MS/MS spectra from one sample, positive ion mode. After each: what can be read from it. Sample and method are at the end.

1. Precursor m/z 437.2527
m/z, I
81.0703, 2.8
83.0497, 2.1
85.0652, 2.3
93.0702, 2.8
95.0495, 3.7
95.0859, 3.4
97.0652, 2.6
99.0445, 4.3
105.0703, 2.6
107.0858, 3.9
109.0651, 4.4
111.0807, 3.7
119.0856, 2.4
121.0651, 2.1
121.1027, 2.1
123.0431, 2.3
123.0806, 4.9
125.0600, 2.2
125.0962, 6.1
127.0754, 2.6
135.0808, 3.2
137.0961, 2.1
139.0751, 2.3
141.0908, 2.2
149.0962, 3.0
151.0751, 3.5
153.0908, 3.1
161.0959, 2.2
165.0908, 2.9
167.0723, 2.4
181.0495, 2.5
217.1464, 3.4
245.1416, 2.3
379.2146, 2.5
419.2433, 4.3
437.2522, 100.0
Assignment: Main product ions: 419.2433 C24H35O6+, 109.0651 C7H9O+, 107.0858 C8H11+, 99.0445 C5H7O2+. Level 4: C24H36O7 | [M+H]+. Observed at 193 s.

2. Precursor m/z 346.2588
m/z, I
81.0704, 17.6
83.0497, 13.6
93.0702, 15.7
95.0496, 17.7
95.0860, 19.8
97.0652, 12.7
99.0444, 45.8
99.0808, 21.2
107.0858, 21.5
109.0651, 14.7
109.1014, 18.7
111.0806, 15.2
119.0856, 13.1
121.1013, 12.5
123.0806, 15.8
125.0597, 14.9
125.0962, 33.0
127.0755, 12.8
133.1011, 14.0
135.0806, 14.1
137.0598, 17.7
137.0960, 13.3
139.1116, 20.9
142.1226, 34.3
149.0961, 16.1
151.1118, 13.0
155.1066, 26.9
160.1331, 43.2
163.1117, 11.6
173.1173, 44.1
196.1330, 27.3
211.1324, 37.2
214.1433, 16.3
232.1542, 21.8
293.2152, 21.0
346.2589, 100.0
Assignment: Peaks explained: 173.1173 C9H17O3+, 99.0444 C5H7O2+. Formula C18H35NO5 ([M+H]+), rings plus double bonds: 2. No structure assigned. Observed at 193 s.

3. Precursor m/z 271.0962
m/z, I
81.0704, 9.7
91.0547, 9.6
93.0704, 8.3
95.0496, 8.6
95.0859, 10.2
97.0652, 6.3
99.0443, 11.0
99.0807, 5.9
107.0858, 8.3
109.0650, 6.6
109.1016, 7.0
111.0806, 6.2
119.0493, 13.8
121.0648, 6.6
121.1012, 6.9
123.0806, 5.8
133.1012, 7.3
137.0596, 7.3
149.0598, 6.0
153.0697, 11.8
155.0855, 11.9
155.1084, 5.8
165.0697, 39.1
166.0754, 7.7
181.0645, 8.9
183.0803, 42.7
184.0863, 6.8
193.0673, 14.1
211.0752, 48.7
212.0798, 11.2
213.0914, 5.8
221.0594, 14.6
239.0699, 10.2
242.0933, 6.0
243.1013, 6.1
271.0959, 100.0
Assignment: Fragments: 221.0594 C15H9O2+, 211.0752 C14H11O2+, 183.0803 C13H11O+, 165.0697 C13H9+. The ion is C16H15O4+. Likely class: Stilbenes. (p = 1.00). Observed at 206 s.

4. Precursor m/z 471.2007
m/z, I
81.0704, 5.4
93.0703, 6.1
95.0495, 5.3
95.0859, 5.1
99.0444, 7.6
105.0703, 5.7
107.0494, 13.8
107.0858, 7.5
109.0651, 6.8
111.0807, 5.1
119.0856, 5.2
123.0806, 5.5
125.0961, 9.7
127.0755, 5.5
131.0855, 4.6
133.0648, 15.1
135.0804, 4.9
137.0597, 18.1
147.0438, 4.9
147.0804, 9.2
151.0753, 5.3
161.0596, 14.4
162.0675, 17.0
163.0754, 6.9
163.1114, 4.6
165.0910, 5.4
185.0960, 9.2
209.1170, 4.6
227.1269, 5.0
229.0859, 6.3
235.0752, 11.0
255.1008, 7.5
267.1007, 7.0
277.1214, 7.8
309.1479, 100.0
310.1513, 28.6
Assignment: Main product ions: 309.1479 C20H21O3+, 235.0752 C16H11O2+, 161.0596 C10H9O2+, 137.0597 C8H9O2+, 133.0648 C9H9O+, 107.0494 C7H7O+. Ion formula probably C26H31O8+. (p = 0.75). Observed at 218 s.

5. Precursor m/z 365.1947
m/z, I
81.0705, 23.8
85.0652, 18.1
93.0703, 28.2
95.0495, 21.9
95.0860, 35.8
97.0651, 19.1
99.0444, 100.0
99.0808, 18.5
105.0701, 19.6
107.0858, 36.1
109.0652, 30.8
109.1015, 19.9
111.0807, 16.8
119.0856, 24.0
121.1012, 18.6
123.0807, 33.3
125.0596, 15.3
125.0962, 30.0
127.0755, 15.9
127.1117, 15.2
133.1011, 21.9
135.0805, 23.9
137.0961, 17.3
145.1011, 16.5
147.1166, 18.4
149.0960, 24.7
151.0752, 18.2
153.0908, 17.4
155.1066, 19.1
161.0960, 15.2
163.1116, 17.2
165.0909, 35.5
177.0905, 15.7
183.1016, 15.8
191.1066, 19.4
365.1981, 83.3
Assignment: Fragment formulas: 107.0858 C8H11+, 99.0444 C5H7O2+, 95.0860 C7H11+. Formula only (level 4): C20H28O6, [M+H]+. Observed at 255 s.

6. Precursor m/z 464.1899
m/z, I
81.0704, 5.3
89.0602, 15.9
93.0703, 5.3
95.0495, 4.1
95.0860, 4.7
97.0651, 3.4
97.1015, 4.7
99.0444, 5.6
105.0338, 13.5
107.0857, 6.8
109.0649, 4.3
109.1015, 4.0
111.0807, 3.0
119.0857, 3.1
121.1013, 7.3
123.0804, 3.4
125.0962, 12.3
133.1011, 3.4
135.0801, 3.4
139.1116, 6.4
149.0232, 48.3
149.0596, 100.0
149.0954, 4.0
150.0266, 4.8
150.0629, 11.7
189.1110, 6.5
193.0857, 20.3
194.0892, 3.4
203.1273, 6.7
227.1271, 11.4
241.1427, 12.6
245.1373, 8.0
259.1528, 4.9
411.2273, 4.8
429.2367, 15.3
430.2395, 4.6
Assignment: Fragments: 193.0857 C11H13O3+, 149.0596 C9H9O2+, 149.0232 C8H5O3+, 89.0602 C4H9O2+. Ion C23H30NO9+, likely [M+NH4]+ of C23H26O9; structure open. (p = 0.93). Observed at 258 s.

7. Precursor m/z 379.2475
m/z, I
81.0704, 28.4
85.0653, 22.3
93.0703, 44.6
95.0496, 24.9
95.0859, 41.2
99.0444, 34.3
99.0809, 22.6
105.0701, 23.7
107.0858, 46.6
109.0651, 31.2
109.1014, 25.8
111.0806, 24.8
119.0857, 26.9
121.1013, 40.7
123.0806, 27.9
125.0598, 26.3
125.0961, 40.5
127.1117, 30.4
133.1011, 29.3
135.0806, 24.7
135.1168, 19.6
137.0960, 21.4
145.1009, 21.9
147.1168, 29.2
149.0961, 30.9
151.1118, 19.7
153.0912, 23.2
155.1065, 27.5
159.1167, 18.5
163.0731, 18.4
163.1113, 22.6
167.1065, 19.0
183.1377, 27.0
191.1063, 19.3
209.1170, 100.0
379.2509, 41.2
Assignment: Ion C22H35O5+, likely [M+H]+ of C22H34O5; structure open. (p = 0.84). Observed at 261 s.

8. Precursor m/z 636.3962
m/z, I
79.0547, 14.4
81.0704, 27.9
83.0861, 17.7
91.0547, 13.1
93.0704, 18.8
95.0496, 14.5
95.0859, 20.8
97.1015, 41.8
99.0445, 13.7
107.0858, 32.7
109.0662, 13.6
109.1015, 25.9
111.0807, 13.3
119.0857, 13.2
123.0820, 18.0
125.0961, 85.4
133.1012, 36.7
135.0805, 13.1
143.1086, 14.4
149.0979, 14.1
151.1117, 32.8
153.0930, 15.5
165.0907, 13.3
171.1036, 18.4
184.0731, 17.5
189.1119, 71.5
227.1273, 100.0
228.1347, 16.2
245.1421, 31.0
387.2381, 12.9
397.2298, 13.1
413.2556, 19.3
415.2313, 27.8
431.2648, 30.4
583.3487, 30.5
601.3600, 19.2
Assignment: Assigned ions: 583.3487 C31H51O10+, 227.1273 C12H19O4+, 189.1119 C9H17O4+, 151.1117 C10H15O+, 107.0858 C8H11+, 97.1015 C7H13+. The ion is C31H58NO12+. (p = 0.90). Observed at 280 s.

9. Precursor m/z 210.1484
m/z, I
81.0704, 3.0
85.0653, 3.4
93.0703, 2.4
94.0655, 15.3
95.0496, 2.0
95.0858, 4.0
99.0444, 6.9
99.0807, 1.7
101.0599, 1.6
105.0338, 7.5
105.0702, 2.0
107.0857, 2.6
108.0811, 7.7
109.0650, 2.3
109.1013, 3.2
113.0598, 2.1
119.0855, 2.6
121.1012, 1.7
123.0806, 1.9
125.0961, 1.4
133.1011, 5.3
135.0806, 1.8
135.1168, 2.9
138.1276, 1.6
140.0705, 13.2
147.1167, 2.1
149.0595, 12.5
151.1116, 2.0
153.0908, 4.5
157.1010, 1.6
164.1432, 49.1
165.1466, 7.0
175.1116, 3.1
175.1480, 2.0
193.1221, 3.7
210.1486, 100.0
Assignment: The ion is C12H20NO2+. (p = 1.00). Observed at 290 s.

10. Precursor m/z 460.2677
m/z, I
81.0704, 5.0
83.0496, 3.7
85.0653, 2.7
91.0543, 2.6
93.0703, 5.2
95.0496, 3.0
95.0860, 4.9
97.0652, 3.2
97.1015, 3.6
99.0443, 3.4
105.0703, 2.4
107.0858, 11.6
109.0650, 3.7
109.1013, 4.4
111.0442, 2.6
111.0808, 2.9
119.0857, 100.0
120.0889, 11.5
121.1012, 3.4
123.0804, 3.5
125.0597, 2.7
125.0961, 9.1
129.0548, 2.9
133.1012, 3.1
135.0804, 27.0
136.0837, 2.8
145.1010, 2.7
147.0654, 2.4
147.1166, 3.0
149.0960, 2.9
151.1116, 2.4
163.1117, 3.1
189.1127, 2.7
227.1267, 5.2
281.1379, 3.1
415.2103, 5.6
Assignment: Main product ions: 415.2103 C23H28N4NaO2+, 119.0857 C9H11+, 107.0858 C8H11+, 93.0703 C7H9+. C25H35N5NaO2+ fits the precursor and fragments; [M+Na]+ of C25H35N5O2. Structure not assigned. Observed at 295 s.

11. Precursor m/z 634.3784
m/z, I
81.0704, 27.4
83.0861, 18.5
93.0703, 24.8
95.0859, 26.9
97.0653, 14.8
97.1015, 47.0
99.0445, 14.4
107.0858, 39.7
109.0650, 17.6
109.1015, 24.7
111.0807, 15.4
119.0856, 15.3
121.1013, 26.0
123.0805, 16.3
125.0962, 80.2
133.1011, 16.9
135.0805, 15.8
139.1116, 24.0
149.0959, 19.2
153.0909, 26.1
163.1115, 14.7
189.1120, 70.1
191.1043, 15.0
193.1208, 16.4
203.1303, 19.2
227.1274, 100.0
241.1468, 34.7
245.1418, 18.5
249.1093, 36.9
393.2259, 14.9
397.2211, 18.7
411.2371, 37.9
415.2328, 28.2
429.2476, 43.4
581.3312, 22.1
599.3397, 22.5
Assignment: The ion is C31H56NO12+. (p = 1.00). Observed at 301 s.

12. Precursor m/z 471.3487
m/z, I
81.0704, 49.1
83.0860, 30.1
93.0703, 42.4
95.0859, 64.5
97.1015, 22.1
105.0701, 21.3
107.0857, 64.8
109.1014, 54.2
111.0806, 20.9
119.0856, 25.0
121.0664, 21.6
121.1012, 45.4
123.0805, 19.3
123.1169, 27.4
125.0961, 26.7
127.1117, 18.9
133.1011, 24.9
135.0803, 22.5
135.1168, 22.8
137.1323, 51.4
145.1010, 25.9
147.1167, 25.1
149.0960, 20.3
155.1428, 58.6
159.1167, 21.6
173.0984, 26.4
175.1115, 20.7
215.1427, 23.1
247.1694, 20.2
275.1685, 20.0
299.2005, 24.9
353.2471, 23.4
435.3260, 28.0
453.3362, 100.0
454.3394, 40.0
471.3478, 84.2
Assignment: Ion C30H47O4+, likely [M+H]+ of C30H46O4; structure open. (p = 0.88). Observed at 304 s.

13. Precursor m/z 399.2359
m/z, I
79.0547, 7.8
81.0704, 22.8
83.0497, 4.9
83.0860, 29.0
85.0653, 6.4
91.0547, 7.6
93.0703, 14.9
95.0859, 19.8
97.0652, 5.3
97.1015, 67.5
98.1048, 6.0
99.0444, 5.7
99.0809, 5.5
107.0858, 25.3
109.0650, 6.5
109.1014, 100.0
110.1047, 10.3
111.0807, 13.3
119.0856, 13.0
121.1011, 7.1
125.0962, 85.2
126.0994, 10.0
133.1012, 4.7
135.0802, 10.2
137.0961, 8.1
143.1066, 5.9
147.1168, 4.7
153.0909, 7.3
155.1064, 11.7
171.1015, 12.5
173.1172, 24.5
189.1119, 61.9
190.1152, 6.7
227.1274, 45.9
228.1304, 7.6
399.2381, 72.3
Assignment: Assigned ions: 109.1014 C8H13+, 97.1015 C7H13+. The ion is C21H35O7+. Possibly formed in the source. (p = 0.94). Observed at 305 s.

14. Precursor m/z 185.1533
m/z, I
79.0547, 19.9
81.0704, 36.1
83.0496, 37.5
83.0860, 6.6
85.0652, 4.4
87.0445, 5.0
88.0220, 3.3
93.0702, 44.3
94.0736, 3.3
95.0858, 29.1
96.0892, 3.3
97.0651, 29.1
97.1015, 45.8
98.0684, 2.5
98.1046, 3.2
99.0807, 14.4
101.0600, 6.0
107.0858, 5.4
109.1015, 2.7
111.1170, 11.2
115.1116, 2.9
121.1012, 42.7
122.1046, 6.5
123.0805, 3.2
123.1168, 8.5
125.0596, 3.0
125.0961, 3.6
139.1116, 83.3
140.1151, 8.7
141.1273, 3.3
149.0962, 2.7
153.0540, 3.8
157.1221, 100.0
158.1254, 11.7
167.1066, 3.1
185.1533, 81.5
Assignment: Peaks explained: 157.1221 C9H17O2+, 139.1116 C9H15O+. The ion is C11H21O2+. (p = 0.99). Observed at 308 s.

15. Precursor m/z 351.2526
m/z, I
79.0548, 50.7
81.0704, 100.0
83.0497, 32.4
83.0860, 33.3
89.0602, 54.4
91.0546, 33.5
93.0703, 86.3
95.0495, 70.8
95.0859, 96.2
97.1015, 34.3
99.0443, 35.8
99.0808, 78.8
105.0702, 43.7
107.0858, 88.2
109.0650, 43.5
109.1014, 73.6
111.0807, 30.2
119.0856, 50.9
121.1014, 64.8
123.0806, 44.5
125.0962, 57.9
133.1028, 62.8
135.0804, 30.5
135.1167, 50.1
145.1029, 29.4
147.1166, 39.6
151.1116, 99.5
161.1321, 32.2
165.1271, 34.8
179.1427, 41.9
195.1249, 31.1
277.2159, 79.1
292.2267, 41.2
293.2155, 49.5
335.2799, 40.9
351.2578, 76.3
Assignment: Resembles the [M+H]+ spectrum of FA 18:3;O (m/z 295.2268); the precursor differs by +C3H4O. Ion C21H35O4+, neutral C21H34O4. The formula is firmer than the structure. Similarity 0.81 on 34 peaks. Observed at 310 s.

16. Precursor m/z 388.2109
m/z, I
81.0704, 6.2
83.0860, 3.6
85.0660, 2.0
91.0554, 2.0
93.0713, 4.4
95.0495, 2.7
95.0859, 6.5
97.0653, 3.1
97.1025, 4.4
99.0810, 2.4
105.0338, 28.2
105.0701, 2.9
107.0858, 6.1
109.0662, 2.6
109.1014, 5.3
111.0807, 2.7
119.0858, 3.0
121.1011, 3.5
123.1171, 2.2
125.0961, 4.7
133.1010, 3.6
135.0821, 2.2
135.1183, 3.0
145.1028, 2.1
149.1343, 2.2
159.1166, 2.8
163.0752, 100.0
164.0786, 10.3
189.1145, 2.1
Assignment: Main product ions: 163.0752 C10H11O2+, 105.0338 C7H5O+. The ion is C22H30NO5+. (p = 0.98). Observed at 320 s.

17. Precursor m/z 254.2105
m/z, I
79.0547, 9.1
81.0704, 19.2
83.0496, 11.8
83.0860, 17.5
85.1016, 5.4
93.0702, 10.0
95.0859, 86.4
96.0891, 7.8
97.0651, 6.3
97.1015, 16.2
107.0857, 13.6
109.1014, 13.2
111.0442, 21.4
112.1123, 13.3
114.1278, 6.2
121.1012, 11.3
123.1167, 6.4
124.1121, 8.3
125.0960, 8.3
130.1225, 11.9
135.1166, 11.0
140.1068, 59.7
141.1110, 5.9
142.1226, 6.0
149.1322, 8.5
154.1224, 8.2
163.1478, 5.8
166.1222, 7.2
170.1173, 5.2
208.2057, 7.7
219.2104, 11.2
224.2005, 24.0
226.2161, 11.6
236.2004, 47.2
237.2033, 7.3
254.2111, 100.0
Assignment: Fragments: 236.2004 C15H26NO+, 224.2005 C14H26NO+, 140.1068 C8H14NO+, 111.0442 C6H7O2+, 95.0859 C7H11+, 81.0704 C6H9+. The ion is C15H28NO2+. (p = 0.93). Observed at 320 s.

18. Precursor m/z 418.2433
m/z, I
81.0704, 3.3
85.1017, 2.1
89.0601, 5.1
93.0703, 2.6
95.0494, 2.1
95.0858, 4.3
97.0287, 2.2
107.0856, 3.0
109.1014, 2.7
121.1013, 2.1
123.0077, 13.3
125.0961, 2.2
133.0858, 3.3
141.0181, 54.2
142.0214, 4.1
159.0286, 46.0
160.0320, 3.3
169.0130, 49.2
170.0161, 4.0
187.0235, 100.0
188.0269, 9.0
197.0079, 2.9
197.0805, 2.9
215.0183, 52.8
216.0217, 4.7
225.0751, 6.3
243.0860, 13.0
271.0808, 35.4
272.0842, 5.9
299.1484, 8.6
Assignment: Ion C20H36NO8+, likely [M+NH4]+ of C20H32O8; structure open. Likely class: Carboxylic acids and derivatives. (p = 0.97). Observed at 324 s.

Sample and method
Source given for the study: drinking fountain
Mass spectrometer: Q Exactive
Preparation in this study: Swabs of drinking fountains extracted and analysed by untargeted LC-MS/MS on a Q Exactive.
Material: drinking fountain swab
Setting: public drinking fountain
Data set: Wide MS Course Human Habitat Group 5
Repository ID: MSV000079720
